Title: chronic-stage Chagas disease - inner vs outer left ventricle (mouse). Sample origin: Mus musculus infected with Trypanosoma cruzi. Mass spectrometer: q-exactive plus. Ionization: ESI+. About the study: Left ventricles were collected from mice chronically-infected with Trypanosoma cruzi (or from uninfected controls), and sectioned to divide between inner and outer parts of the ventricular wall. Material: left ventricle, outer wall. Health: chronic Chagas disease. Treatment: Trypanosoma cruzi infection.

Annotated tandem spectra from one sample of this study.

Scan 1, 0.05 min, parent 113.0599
69.0340 100 C4H5O+
113.0598 96 precursor
70.0293 49
67.0548 37 C5H7+
71.0496 34 C4H7O+
96.0083 31
95.0858 16
95.0494 14 C6H7O+
57.0341 9 C3H5O+
85.0287 4 C4H5O2+
95.0244 4
57.0705 4
69.0704 4
65.0391 3
Assignment: The ion is C6H9O2+.
Possible structures for C6H10O3 [M+H-H2O]+ (probability): (Hydroxyethyl)methacrylate, C=C(C)C(=O)OCCO (14%); other (86%)

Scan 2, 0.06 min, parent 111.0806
111.0806 100 precursor
55.0549 72 C4H7+
69.0704 68 C5H9+
93.0702 51 C7H9+
55.0185 37 C3H3O+
91.0546 34
83.0496 23 C5H7O+
67.0548 20 C5H7+
95.0495 16 C6H7O+
69.0340 14 C4H5O+
53.0393 11 C4H5+
81.0703 10 C6H9+
65.0391 8 C5H5+
83.0857 7 C6H11+
Assignment: The ion is C7H11O+.

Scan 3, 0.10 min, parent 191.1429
191.1428 100 precursor
131.0855 59 C10H11+
173.1322 56 C13H17+
91.0545 51 C7H7+
93.0702 49 C7H9+
117.0700 47 C9H9+
79.0547 42 C6H7+
105.0701 41 C8H9+
81.0703 39 C6H9+
145.1009 37 C11H13+
107.0857 35 C8H11+
121.1012 34 C9H13+
67.0548 33 C5H7+
95.0858 33 C7H11+
Assignment: The ion is C13H19O+.

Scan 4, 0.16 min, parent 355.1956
73.0289 100 C3H5O2+
89.0600 71 C4H9O2+
133.0858 36
57.0706 10 C4H9+
81.0702 9 C6H9+
95.0858 8 C7H11+
67.0548 8 C5H7+
177.1118 6
327.1986 6
109.1012 6 C8H13+
91.0544 5 C7H7+
263.2360 5
69.0704 5 C5H9+
71.0861 4 C5H11+
Assignment: Likely formula C15H30O9 ([M+H]+, ion C15H31O9+). Likely class: Carboxylic acids and derivatives.
Possible structures for C15H30O9 [M+H]+ (probability): O=COCCOCCOCCOCCOCCOCCOCCO (in silico) (22%); other (78%)

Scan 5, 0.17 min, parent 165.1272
95.0858 100 C7H11+
81.0703 93 C6H9+
67.0548 91 C5H7+
91.0546 70 C7H7+
109.1013 54 C8H13+
119.0856 53 C9H11+
165.1271 53 precursor
105.0701 46 C8H9+
79.0546 41 C6H7+
93.0702 39 C7H9+
95.0495 37 C6H7O+
147.1166 32 C11H15+
109.0650 27 C7H9O+
137.0959 24 C9H13O+
Assignment: The ion is C11H17O+.

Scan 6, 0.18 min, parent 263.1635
81.0703 100 C6H9+
87.0444 78 C4H7O2+
67.0548 75 C5H7+
95.0858 64 C7H11+
91.0546 44 C7H7+
133.1010 39
245.2257 37
109.1013 37 C8H13+
79.0546 37 C6H7+
119.0855 37 C9H11+
93.0702 35 C7H9+
55.0550 34 C4H7+
123.0442 33 C7H7O2+
57.0705 33 C4H9+
Assignment: The ion is C16H23O3+.
Possible structures for C16H24O4 [M+H-H2O]+ (probability): CC1CCCC=CC2CC(O)CC2C(O)C=CC(=O)O1 (11%); other (89%)

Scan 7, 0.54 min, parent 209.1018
103.0392 100 C4H7O3+
87.0444 79 C4H7O2+
89.0601 40 C4H9O2+
163.0964 38 C7H15O4+
59.0498 33 C3H7O+
103.0756 17 C5H11O2+
127.0125 16
77.0602 10 C3H9O2+
93.0703 7 C7H9+
186.0087 7
67.0548 6 C5H7+
79.0548 6 C6H7+
157.9756 6
95.0858 5 C7H11+
Assignment: The ion is C8H17O6+.

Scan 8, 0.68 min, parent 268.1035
136.0617 100 C5H6N5+
263.0428 14
60.0563 12
268.1032 9 precursor
245.0320 4
121.0648 4
105.0700 2
179.0552 2
197.0657 2
Assignment: Ion formula probably C10H14N5O4+.
Possible structures for C10H13N5O4 [M+H]+ (probability): 2-(hydroxymethyl)-5-(2-imino-1H-purin-9-yl)oxolane-3,4-diol, N=c1nc2c(c[nH]1)ncn2C1OC(CO)C(O)C1O (11%); Adenosine, Nc1ncnc2c1ncn2C1OC(CO)C(O)C1O (8%); Nc1nncc2c1ncn2C1OC(CO)C(O)C1O (4%); other (77%)

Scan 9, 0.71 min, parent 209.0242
103.0392 100 C4H7O3+
87.0444 88 C4H7O2+
94.0655 50
89.0600 38 C4H9O2+
146.0598 37
163.0968 36
59.0498 33 C3H7O+
127.0121 27
192.0653 24
103.0756 19
81.0701 18 C6H9+
136.0757 17
93.0703 16 C7H9+
174.0541 15
Assignment: Likely formula C8H10O3S ([M+Na]+, ion C8H10NaO3S+). Likely class: Benzene and substituted derivatives. This ion alone may not settle the call.

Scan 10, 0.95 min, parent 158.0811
112.0758 100 C6H10NO+
70.0657 81 C4H8N+
84.0812 64 C5H10N+
72.0813 55 C4H10N+
158.0808 48 precursor
89.1077 35
113.0598 22 C6H9O2+
74.0242 21 C2H4NO2+
98.0603 19 C5H8NO+
112.1121 19
58.0657 16 C3H8N+
95.0493 16 C6H7O+
140.0708 15 C7H10NO2+
116.0708 15 C5H10NO2+
Assignment: Likely formula C7H11NO3 ([M+H]+, ion C7H12NO3+).

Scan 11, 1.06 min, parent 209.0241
87.0444 100 C4H7O2+
103.0392 88 C4H7O3+
127.0125 84
59.0498 54 C3H7O+
81.0703 43 C6H9+
89.0601 39 C4H9O2+
93.0702 39 C7H9+
67.0548 37 C5H7+
79.0546 36 C6H7+
107.0858 33
191.1065 30
95.0496 28 C6H7O+
163.0962 26
131.0491 25
Assignment: Likely formula C8H10O3S ([M+Na]+, ion C8H10NaO3S+). Likely class: Benzene and substituted derivatives. This ion alone may not settle the call.

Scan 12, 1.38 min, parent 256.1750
89.0601 100 C4H9O2+
239.1485 87 C10H23O6+
133.0860 52
57.0706 34 C4H9+
88.0761 22
71.0860 8 C5H11+
60.0449 6
95.0858 6 C7H11+
102.0917 6
69.0702 5 C5H9+
74.0607 5
185.0109 4
211.0195 4
72.9811 4
Assignment: The ion is C10H26NO6+. Likely class: Organooxygen compounds.

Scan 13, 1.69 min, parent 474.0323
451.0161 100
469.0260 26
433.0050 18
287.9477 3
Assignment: No annotation.

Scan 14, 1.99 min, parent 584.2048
325.0990 100
147.0585 57 C5H11N2OS+
231.0429 36
454.1414 28
177.0326 23 C5H9N2O3S+
118.0322 22 C4H8NOS+
149.0740 20 C5H13N2OS+
185.0378 14 C7H9N2O2S+
131.0451 11 C4H7N2O3+
437.1505 9
77.0060 9 C2H5OS+
436.1298 8
71.0609 8 C3H7N2+
130.0319 7 C5H8NOS+
Assignment: Likely formula C21H37N5O10S2 ([M+H]+, ion C21H38N5O10S2+).
Possible structures for C21H37N5O10S2 [M+H]+ (probability): CC(C)(CO)C(O)C(=O)NCCC(=O)NCCSSCC(NC(=O)CCC(N)C(=O)O)C(=O)NCC(=O)O (in silico) (23%); other (77%)

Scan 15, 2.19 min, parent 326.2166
89.0601 100 C4H9O2+
326.2165 82 precursor
133.0859 63
177.1120 13
87.0445 9 C4H7O2+
309.1898 6
221.1379 6 C10H21O5+
302.9996 4
Assignment: Likely formula C14H28O7 ([M+NH4]+, ion C14H32NO7+).
Possible structures (probability): 21-Crown-7, C1COCCOCCOCCOCCOCCOCCO1 as [M+NH4]+ (45%); C=COCCOCCOCCOCCOCCOCCO as [M+NH4]+ (12%); 2-methyl-1,3,6,9,12,15,18-heptaoxacycloicosane, CC1OCCOCCOCCOCCOCCOCCO1 as [M+NH4]+ (7%); NCCOCCOCCOCCOCCOCCOCCO as [M+H]+ (3%); other (33%)

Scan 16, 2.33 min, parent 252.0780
193.0413 100 C11H10ClO+
252.0779 98 precursor
221.0360 37 C12H10ClO2+
125.0152 35 C7H6Cl+
175.0306 32 C11H8Cl+
203.0255 24 C12H8ClO+
168.0568 17 C9H11ClN+
81.0339 17 C5H5O+
165.0463 16 C10H10Cl+
158.0724 15
129.0698 14 C10H9+
130.0776 12 C10H10+•
157.0647 11 C11H9O+
151.0307 8 C9H8Cl+
Assignment: Likely formula C13H14ClNO2 ([M+H]+, ion C13H15ClNO2+).
Possible structures for C13H14ClNO2 [M+H]+ (probability): CNC1(c2ccccc2Cl)CCC=C(O)C1=O (in silico) (7%); CNC1(c2ccccc2Cl)CC(O)C=CC1=O (in silico) (4%); other (89%)

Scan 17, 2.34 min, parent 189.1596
84.0812 100 C5H10N+
130.0862 45 C6H12NO2+
189.1596 28 precursor
60.0814 22 C3H10N+
154.0775 22
144.1130 20
153.0696 11
70.0656 11 C4H8N+
172.1077 5
116.0707 5 C5H10NO2+
74.0718 4
147.0632 3
86.0967 3
60.0563 3
Assignment: The ion is C9H21N2O2+.

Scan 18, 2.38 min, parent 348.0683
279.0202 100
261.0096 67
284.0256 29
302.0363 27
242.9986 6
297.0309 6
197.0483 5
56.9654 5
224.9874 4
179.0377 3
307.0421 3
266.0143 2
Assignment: No annotation.

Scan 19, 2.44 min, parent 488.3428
89.0601 100 C4H9O2+
401.1662 50
419.1762 49
133.0859 45
145.1222 19 C8H17O2+
177.1120 18
277.0048 15
57.0706 14 C4H9+
424.1819 12
55.0549 11 C4H7+
471.3146 11
189.1484 10 C10H21O3+
258.9940 10
442.1920 10
Assignment: Likely formula C22H46O10 ([M+NH4]+, ion C22H50NO10+). Likely class: Organooxygen compounds.
Possible structures for C22H46O10 [M+NH4]+ (probability): CCCCOCCOCCOCCOCCOCCOCCOCCOCCOCCO (49%); other (51%)

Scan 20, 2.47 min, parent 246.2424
246.2422 100 precursor
58.0658 62 C3H8N+
228.2318 12 C14H30NO+
62.0607 8 C2H8NO+
69.0704 6 C5H9+
55.0549 5 C4H7+
83.0860 2
Assignment: Likely formula C14H31NO2 ([M+H]+, ion C14H32NO2+).
Possible structures for C14H31NO2 [M+H]+ (probability): 2-hydroxy-N,N-dimethyldodecan-1-amine oxide, CCCCCCCCCCC(O)C[N+](C)(C)[O-] (21%); other (79%)
